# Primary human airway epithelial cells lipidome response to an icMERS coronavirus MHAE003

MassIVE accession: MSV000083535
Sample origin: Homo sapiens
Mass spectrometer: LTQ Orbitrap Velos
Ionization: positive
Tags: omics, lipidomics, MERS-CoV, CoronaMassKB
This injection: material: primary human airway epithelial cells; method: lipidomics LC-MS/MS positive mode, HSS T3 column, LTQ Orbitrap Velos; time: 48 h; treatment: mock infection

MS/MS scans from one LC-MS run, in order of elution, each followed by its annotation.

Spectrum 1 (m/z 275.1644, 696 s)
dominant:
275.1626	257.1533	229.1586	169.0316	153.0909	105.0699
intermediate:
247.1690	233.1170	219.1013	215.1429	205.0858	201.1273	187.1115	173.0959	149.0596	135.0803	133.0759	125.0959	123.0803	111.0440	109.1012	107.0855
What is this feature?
Ion formula C17H23O3+; adduct and structure open.
Annotated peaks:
105.0699 = C8H9+
107.0855 = C8H11+
109.1012 = C8H13+
111.0440 = C6H7O2+
123.0803 = C8H11O+
125.0959 = C8H13O+
135.0803 = C9H11O+
149.0596 = C9H9O2+
153.0909 = C9H13O2+
173.0959 = C12H13O+
187.1115 = C13H15O+ loss of C4H8O2
201.1273 = C14H17O+ loss of C3H6O2
205.0858 = C12H13O3+ loss of C5H10
215.1429 = C15H19O+ loss of C2H4O2
219.1013 = C13H15O3+ loss of C4H8
229.1586 = C16H21O+ loss of CH2O2
233.1170 = C14H17O3+ loss of C3H6
247.1690 = C16H23O2+ loss of CO
257.1533 = C17H21O2+ loss of H2O
275.1626 = C17H23O3+ (precursor)

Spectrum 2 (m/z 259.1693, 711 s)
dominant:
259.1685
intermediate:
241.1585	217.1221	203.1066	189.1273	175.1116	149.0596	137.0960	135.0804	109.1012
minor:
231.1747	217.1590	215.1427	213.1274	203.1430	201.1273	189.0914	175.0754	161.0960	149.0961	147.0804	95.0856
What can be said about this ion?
Best ion formula, uncertain: C17H23O2+. This ion alone may not settle the call.
Annotated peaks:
95.0856 = C7H11+
109.1012 = C8H13+
135.0804 = C9H11O+
137.0960 = C9H13O+
147.0804 = C10H11O+
149.0596 = C9H9O2+
149.0961 = C10H13O+
161.0960 = C11H13O+ loss of C6H10O
175.0754 = C11H11O2+ loss of C6H12
175.1116 = C12H15O+ loss of C5H8O
189.0914 = C12H13O2+ loss of C5H10
189.1273 = C13H17O+ loss of C4H6O
201.1273 = C14H17O+ loss of C3H6O
203.1066 = C13H15O2+ loss of C4H8
203.1430 = C14H19O+ loss of C3H4O
213.1274 = C15H17O+ loss of C2H6O
215.1427 = C15H19O+ loss of C2H4O
217.1221 = C14H17O2+ loss of C3H6
217.1590 = C15H21O+ loss of C2H2O
231.1747 = C16H23O+ loss of CO
241.1585 = C17H21O+ loss of H2O
259.1685 = C17H23O2+ (precursor)

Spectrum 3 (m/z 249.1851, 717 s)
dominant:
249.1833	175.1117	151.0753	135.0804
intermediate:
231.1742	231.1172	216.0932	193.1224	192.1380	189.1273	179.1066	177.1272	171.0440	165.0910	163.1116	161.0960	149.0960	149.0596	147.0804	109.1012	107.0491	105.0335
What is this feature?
C16H25O2+; most likely C16H24O2 as [M+H]+. No structure assigned.
Annotated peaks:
105.0335 = C7H5O+
107.0491 = C7H7O+
109.1012 = C8H13+
135.0804 = C9H11O+
147.0804 = C10H11O+
149.0596 = C9H9O2+
149.0960 = C10H13O+
151.0753 = C9H11O2+ loss of C7H14
161.0960 = C11H13O+ loss of C5H12O
163.1116 = C11H15O+ loss of C5H10O
165.0910 = C10H13O2+ loss of C6H12
175.1117 = C12H15O+ loss of C4H10O
177.1272 = C12H17O+ loss of C4H8O
179.1066 = C11H15O2+ loss of C5H10
189.1273 = C13H17O+ loss of C3H8O
193.1224 = C12H17O2+ loss of C4H8
231.1742 = C16H23O+ loss of H2O
249.1833 = C16H25O2+ (precursor)

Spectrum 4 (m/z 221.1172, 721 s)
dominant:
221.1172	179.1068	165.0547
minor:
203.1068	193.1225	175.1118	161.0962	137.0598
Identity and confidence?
Ion formula C13H17O3+; adduct and structure open.
Annotated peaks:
137.0598 = C8H9O2+ loss of C5H8O
165.0547 = C9H9O3+ loss of C4H8
179.1068 = C11H15O2+ loss of C2H2O
193.1225 = C12H17O2+ loss of CO
203.1068 = C13H15O2+ loss of H2O
221.1172 = C13H17O3+ (precursor)

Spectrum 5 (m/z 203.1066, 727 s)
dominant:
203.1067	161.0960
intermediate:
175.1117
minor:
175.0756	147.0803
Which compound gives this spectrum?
Ion formula C13H15O2+; adduct and structure open.
Annotated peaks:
161.0960 = C11H13O+ loss of C2H2O
175.1117 = C12H15O+ loss of CO
203.1067 = C13H15O2+ (precursor)

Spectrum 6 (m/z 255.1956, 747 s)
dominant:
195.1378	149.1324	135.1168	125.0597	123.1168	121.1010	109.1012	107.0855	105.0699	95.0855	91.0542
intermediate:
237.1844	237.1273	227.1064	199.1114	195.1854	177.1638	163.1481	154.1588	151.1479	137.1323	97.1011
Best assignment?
Ion formula C15H27O3+; adduct and structure open.
Annotated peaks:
91.0542 = C7H7+
95.0855 = C7H11+
97.1011 = C7H13+
105.0699 = C8H9+
107.0855 = C8H11+
109.1012 = C8H13+
121.1010 = C9H13+
123.1168 = C9H15+
125.0597 = C7H9O2+
135.1168 = C10H15+
137.1323 = C10H17+
149.1324 = C11H17+
151.1479 = C11H19+
163.1481 = C12H19+ loss of C3H8O3
177.1638 = C13H21+ loss of C2H6O3
195.1378 = C12H19O2+ loss of C3H8O
237.1844 = C15H25O2+ loss of H2O

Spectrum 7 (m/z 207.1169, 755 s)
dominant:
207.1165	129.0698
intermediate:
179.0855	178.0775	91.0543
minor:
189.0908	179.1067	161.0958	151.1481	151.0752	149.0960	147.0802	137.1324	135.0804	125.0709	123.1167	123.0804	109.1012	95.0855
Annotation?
Ion formula C16H15+; adduct and structure open.
Annotated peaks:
91.0543 = C7H7+
129.0698 = C10H9+ loss of C6H6
179.0855 = C14H11+ loss of C2H4
207.1165 = C16H15+ (precursor)

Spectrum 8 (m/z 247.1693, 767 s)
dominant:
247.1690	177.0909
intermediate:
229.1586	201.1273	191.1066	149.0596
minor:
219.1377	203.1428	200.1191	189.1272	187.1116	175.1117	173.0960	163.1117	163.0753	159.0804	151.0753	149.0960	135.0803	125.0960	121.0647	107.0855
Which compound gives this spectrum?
Ion formula C16H23O2+; adduct and structure open.
Annotated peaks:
125.0960 = C8H13O+
135.0803 = C9H11O+
149.0596 = C9H9O2+ loss of C7H14
149.0960 = C10H13O+ loss of C6H10O
151.0753 = C9H11O2+ loss of C7H12
163.0753 = C10H11O2+ loss of C6H12
163.1117 = C11H15O+ loss of C5H8O
173.0960 = C12H13O+ loss of C4H10O
175.1117 = C12H15O+ loss of C4H8O
177.0909 = C11H13O2+ loss of C5H10
187.1116 = C13H15O+ loss of C3H8O
189.1272 = C13H17O+ loss of C3H6O
191.1066 = C12H15O2+ loss of C4H8
201.1273 = C14H17O+ loss of C2H6O
203.1428 = C14H19O+ loss of C2H4O
219.1377 = C14H19O2+ loss of C2H4
229.1586 = C16H21O+ loss of H2O
247.1690 = C16H23O2+ (precursor)

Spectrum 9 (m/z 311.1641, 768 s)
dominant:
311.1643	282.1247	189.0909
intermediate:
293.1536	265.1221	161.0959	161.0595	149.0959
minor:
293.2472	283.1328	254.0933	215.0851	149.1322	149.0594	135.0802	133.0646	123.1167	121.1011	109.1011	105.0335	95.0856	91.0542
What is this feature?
Ion formula C20H23O3+; adduct and structure open.
Annotated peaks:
91.0542 = C7H7+
95.0856 = C7H11+
105.0335 = C7H5O+
109.1011 = C8H13+
121.1011 = C9H13+
123.1167 = C9H15+
133.0646 = C9H9O+
135.0802 = C9H11O+
149.0594 = C9H9O2+
149.0959 = C10H13O+
149.1322 = C11H17+
161.0595 = C10H9O2+
161.0959 = C11H13O+
189.0909 = C12H13O2+
215.0851 = C17H11+ loss of C3H12O3
265.1221 = C18H17O2+ loss of C2H6O
282.1247 = C18H18O3+•
283.1328 = C18H19O3+ loss of C2H4
293.1536 = C20H21O2+ loss of H2O
311.1643 = C20H23O3+ (precursor)

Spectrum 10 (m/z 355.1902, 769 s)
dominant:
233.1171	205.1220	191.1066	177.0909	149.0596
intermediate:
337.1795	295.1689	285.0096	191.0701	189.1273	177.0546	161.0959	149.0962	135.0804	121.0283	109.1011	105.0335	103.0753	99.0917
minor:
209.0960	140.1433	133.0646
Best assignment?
Ion formula C22H27O4+; adduct and structure open.
Annotated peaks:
103.0753 = C5H11O2+
105.0335 = C7H5O+
109.1011 = C8H13+
121.0283 = C7H5O2+
133.0646 = C9H9O+
135.0804 = C9H11O+
149.0596 = C9H9O2+
149.0962 = C10H13O+
161.0959 = C11H13O+
177.0546 = C10H9O3+
177.0909 = C11H13O2+
189.1273 = C13H17O+
191.0701 = C11H11O3+
191.1066 = C12H15O2+
205.1220 = C13H17O2+
209.0960 = C15H13O+
233.1171 = C14H17O3+
295.1689 = C20H23O2+ loss of C2H4O2
337.1795 = C22H25O3+ loss of H2O

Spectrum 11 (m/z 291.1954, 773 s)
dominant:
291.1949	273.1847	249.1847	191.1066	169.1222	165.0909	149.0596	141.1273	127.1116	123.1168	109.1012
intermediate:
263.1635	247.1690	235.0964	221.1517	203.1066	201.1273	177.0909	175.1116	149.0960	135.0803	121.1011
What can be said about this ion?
Ion formula C18H27O3+; adduct and structure open.
Annotated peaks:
109.1012 = C8H13+
121.1011 = C9H13+
123.1168 = C9H15+
127.1116 = C8H15O+
135.0803 = C9H11O+
141.1273 = C9H17O+
149.0596 = C9H9O2+
149.0960 = C10H13O+
165.0909 = C10H13O2+
169.1222 = C10H17O2+
175.1116 = C12H15O+
177.0909 = C11H13O2+
191.1066 = C12H15O2+
201.1273 = C14H17O+ loss of C4H10O2
203.1066 = C13H15O2+ loss of C5H12O
247.1690 = C16H23O2+ loss of C2H4O
249.1847 = C16H25O2+ loss of C2H2O
263.1635 = C16H23O3+ loss of C2H4
273.1847 = C18H25O2+ loss of H2O
291.1949 = C18H27O3+ (precursor)

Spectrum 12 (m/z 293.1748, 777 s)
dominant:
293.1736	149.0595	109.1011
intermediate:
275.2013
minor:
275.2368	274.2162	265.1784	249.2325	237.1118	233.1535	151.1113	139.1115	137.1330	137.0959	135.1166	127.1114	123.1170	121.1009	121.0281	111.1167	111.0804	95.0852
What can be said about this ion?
Ion formula C17H25O4+; adduct and structure open.
Annotated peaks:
109.1011 = C8H13+
121.0281 = C7H5O2+
123.1170 = C9H15+
149.0595 = C9H9O2+
233.1535 = C15H21O2+ loss of C2H4O2
237.1118 = C13H17O4+ loss of C4H8
265.1784 = C16H25O3+ loss of CO
293.1736 = C17H25O4+ (precursor)

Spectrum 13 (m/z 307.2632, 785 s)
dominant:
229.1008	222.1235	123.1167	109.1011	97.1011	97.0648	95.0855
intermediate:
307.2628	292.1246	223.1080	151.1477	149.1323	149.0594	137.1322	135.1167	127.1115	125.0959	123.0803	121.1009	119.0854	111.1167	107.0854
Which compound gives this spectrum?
C20H35O2+; most likely C20H34O2 as [M+H]+. No structure assigned.
Annotated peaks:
95.0855 = C7H11+
97.0648 = C6H9O+
97.1011 = C7H13+
107.0854 = C8H11+
109.1011 = C8H13+
111.1167 = C8H15+
119.0854 = C9H11+
121.1009 = C9H13+
123.0803 = C8H11O+
123.1167 = C9H15+
125.0959 = C8H13O+
127.1115 = C8H15O+
135.1167 = C10H15+
137.1322 = C10H17+
149.1323 = C11H17+
151.1477 = C11H19+
307.2628 = C20H35O2+ (precursor)

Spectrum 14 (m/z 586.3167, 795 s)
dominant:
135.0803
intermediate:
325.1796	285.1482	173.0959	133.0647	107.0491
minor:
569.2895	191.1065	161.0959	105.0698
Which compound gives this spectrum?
C36H44NO6+; most likely C36H40O6 as [M+NH4]+. No structure assigned. Likely class: Benzene and substituted derivatives.
Ranked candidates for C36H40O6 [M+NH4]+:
CC(C)(c1ccc(O)cc1)c1ccc(OCC(O)COc2ccc(C(C)(C)c3ccc(OCC4CO4)cc3)cc2)cc1: 0.39
CC1(C)c2ccc(cc2)OCC(O)COc2ccc(cc2)C(C)(C)c2ccc(cc2)OCC(O)COc2ccc1cc2: 0.32
none of these: 0.29
Annotated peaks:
107.0491 = C7H7O+
133.0647 = C9H9O+
135.0803 = C9H11O+
173.0959 = C12H13O+
191.1065 = C12H15O2+
285.1482 = C18H21O3+
325.1796 = C21H25O3+
569.2895 = C36H41O6+ loss of NH3

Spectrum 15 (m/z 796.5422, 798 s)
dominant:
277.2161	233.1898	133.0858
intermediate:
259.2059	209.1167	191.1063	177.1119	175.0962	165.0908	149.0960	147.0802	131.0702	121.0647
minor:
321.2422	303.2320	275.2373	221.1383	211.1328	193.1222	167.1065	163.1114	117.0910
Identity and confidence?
C40H78NO14+; most likely C40H74O14 as [M+NH4]+. No structure assigned.
Ranked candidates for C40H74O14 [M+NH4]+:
Triton X-100.13, CC(C)(C)CC(C)(C)c1ccc(OCCOCCOCCOCCOCCOCCOCCOCCOCCOCCOCCOCCOCCO)cc1: 0.46
CCCCCCCCc1ccc(OCCOCCOCCOCCOCCOCCOCCOCCOCCOCCOCCOCCOCCO)cc1: 0.13
none of these: 0.41
Annotated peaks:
121.0647 = C8H9O+
131.0702 = C6H11O3+
133.0858 = C6H13O3+
147.0802 = C10H11O+
149.0960 = C10H13O+
165.0908 = C10H13O2+
175.0962 = C8H15O4+
177.1119 = C8H17O4+
191.1063 = C12H15O2+
193.1222 = C12H17O2+
209.1167 = C12H17O3+
233.1898 = C16H25O+
259.2059 = C18H27O+
277.2161 = C18H29O2+
321.2422 = C20H33O3+

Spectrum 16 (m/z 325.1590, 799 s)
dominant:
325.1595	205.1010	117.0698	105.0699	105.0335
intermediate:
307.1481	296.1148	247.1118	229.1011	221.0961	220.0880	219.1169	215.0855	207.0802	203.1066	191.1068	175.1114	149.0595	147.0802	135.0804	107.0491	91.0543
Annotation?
Ion formula C24H21O+; adduct and structure open.
Annotated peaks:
91.0543 = C7H7+
105.0335 = C7H5O+
105.0699 = C8H9+
107.0491 = C7H7O+
117.0698 = C9H9+
135.0804 = C9H11O+
147.0802 = C10H11O+
175.1114 = C12H15O+
205.1010 = C16H13+
207.0802 = C15H11O+
215.0855 = C17H11+
219.1169 = C17H15+
221.0961 = C16H13O+
229.1011 = C18H13+ loss of C6H8O
247.1118 = C18H15O+ loss of C6H6
307.1481 = C24H19+ loss of H2O
325.1595 = C24H21O+ (precursor)

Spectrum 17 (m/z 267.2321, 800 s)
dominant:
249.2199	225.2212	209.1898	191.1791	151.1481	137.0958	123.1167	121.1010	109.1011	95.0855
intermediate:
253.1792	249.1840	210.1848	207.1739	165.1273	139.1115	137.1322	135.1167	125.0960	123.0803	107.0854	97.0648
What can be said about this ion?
C17H31O2+; most likely C17H30O2 as [M+H]+. No structure assigned.
Annotated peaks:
95.0855 = C7H11+
97.0648 = C6H9O+
107.0854 = C8H11+
109.1011 = C8H13+
121.1010 = C9H13+
123.0803 = C8H11O+
123.1167 = C9H15+
125.0960 = C8H13O+
135.1167 = C10H15+
137.0958 = C9H13O+
137.1322 = C10H17+
139.1115 = C9H15O+
151.1481 = C11H19+
165.1273 = C11H17O+
191.1791 = C14H23+ loss of C3H8O2
207.1739 = C14H23O+ loss of C3H8O
209.1898 = C14H25O+ loss of C3H6O
225.2212 = C15H29O+ loss of C2H2O
249.2199 = C17H29O+ loss of H2O

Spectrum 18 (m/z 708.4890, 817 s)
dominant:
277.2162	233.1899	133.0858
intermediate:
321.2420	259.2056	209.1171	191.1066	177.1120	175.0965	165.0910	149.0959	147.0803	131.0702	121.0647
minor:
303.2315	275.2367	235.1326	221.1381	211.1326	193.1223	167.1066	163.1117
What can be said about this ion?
C36H70NO12+; most likely C36H66O12 as [M+NH4]+. No structure assigned.
Ranked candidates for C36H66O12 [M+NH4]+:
Octoxynol-11, CC(C)(C)CC(C)(C)c1ccc(OCCOCCOCCOCCOCCOCCOCCOCCOCCOCCOCCO)cc1: 0.44
CCCCCCCCc1ccc(OCCOCCOCCOCCOCCOCCOCCOCCOCCOCCOCCO)cc1: 0.20
none of these: 0.36
Annotated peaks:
121.0647 = C8H9O+
131.0702 = C6H11O3+
133.0858 = C6H13O3+
147.0803 = C10H11O+
149.0959 = C10H13O+
165.0910 = C10H13O2+
167.1066 = C10H15O2+
175.0965 = C8H15O4+
177.1120 = C8H17O4+
191.1066 = C12H15O2+
209.1171 = C12H17O3+
211.1326 = C12H19O3+
221.1381 = C10H21O5+
233.1899 = C16H25O+
259.2056 = C18H27O+
277.2162 = C18H29O2+
321.2420 = C20H33O3+

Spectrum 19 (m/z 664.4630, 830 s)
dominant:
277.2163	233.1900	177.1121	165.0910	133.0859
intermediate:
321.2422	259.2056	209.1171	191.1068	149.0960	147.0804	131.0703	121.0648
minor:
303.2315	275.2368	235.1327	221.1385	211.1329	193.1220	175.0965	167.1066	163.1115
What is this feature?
C34H66NO11+; most likely C34H62O11 as [M+NH4]+. No structure assigned. Likely class: Benzene and substituted derivatives.
Ranked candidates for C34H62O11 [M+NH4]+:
Oxtoxynol-10, CC(C)(C)CC(C)(C)c1ccc(OCCOCCOCCOCCOCCOCCOCCOCCOCCOCCO)cc1: 0.47
CCCCCCCCc1ccc(OCCOCCOCCOCCOCCOCCOCCOCCOCCOCCO)cc1: 0.09
CCCCCC(C)(C)c1ccc(OCCOCCOCCOCCOCCOCCOCCOCCOCCOCCO)cc1: 0.03
none of these: 0.41
Annotated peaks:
121.0648 = C8H9O+
131.0703 = C6H11O3+
133.0859 = C6H13O3+
147.0804 = C10H11O+
149.0960 = C10H13O+
165.0910 = C10H13O2+
167.1066 = C10H15O2+
175.0965 = C8H15O4+
177.1121 = C8H17O4+
191.1068 = C12H15O2+
209.1171 = C12H17O3+
233.1900 = C16H25O+
259.2056 = C18H27O+
277.2163 = C18H29O2+
321.2422 = C20H33O3+

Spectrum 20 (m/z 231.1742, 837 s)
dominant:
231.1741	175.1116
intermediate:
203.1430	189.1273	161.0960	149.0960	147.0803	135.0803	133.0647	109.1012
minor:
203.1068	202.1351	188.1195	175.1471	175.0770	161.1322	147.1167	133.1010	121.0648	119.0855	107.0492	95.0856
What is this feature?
Ion formula C16H23O+; adduct and structure open.
Annotated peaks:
107.0492 = C7H7O+
109.1012 = C8H13+
121.0648 = C8H9O+
133.0647 = C9H9O+ loss of C7H14
135.0803 = C9H11O+ loss of C7H12
147.0803 = C10H11O+ loss of C6H12
149.0960 = C10H13O+ loss of C6H10
161.0960 = C11H13O+ loss of C5H10
161.1322 = C12H17+ loss of C4H6O
175.1116 = C12H15O+ loss of C4H8
175.1471 = C13H19+ loss of C3H4O
189.1273 = C13H17O+ loss of C3H6
203.1430 = C14H19O+ loss of C2H4
231.1741 = C16H23O+ (precursor)
